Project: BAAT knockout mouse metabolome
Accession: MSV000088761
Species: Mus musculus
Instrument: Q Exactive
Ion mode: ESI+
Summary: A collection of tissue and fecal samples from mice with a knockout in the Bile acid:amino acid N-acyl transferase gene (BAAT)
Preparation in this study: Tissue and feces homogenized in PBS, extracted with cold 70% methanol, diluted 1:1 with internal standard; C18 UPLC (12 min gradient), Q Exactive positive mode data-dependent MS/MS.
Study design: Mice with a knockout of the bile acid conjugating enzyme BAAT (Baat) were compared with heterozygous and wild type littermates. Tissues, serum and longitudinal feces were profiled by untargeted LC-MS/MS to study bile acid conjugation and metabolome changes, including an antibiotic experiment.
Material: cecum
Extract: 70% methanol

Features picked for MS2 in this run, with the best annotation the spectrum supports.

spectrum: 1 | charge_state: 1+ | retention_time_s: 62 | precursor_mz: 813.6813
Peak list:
60.081[4.36] "C3H10N+"
71.073[3.90]
83.060[2.80]
84.044[3.10]
84.081[7.68] "C5H10N+"
86.096[36.40] "C5H12N+"
93.045[3.00]
95.060[2.54]
102.054[2.02]
110.071[41.97]
125.000[18.63] "C2H6O4P+"
129.102[5.47] "C6H13N2O+"
130.086[2.28]
147.113[2.37]
178.134[9.50]
184.073[100.00] "C5H15NO4P+"
217.082[3.44]
223.155[10.26]
251.149[8.11]
347.192[2.03]
Result: Lipid: SM 42:2;O2 (C47H93N2O6P, [M+H]+).

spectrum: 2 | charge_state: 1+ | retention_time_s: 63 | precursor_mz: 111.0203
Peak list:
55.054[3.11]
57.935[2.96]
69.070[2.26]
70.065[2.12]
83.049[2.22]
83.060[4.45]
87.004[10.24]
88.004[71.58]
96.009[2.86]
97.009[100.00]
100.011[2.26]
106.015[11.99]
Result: Not annotated.

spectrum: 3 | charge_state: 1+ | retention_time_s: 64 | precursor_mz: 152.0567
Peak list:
55.029[0.84]
58.065[1.38]
59.073[1.67]
96.081[0.66]
107.049[0.54]
108.044[0.60]
109.050[1.37] "C4H5N4+ (loss of HNCO)"
110.035[10.22] "C4H4N3O+ (loss of CH2N2)"
110.060[0.66]
124.076[1.25]
128.046[4.49]
134.046[0.97] "C5H4N5+ (loss of H2O)"
134.060[0.89]
135.030[10.48] "C5H3N4O+ (loss of NH3)"
136.014[0.67]
152.057[100.00] "C5H6N5O+ (precursor)"
Result: [M+H]+ of guanine (C5H5N5O); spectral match. Nc1nc(=O)c2[nH]cnc2[nH]1. (Organoheterocyclic compounds / Imidazopyrimidines)

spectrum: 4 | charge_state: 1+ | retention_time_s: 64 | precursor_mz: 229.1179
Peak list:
58.065[17.88] "C3H8N+"
59.073[3.69]
60.081[21.67] "C3H10N+"
68.049[2.69]
70.065[100.00] "C4H8N+"
72.081[23.52] "C4H10N+"
84.044[21.53] "C4H6NO+"
96.081[3.26]
98.060[2.80]
114.055[12.51] "C5H8NO2+"
114.091[5.67] "C6H12NO+"
116.071[2.55]
118.086[7.23] "C5H12NO2+"
124.076[12.28] "C7H10NO+"
126.091[2.33]
138.092[2.14]
142.086[92.31] "C7H12NO2+ (loss of C3H5NO2)"
170.081[5.27] "C8H12NO3+ (loss of C2H5NO)"
183.113[14.69] "C9H15N2O2+ (loss of CH2O2)"
Result: Composition C10H17N2O4+; not identified further. Likely class: Carboxylic acids and derivatives. Confidence 1.00.

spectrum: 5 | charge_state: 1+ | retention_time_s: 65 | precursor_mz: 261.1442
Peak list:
69.070[4.35] "C5H9+"
70.065[3.82] "C4H8N+"
72.081[2.45] "C4H10N+"
84.044[8.28] "C4H6NO+"
84.081[8.20] "C5H10N+"
86.060[2.21]
86.096[100.00] "C5H12N+"
102.055[3.91] "C4H8NO2+"
112.075[2.88]
130.050[5.33] "C5H8NO3+"
148.060[19.59] "C5H10NO4+"
261.144[13.87] "C11H21N2O5+ (precursor)"
Result: Neutral formula C11H20N2O5 ([M+H]+); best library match Leu-Glu, SMILES CC(C)CC(N)C(=O)NC(CCC(=O)O)C(=O)O. Isomers are not excluded. (Organic acids and derivatives > Carboxylic acids and derivatives)
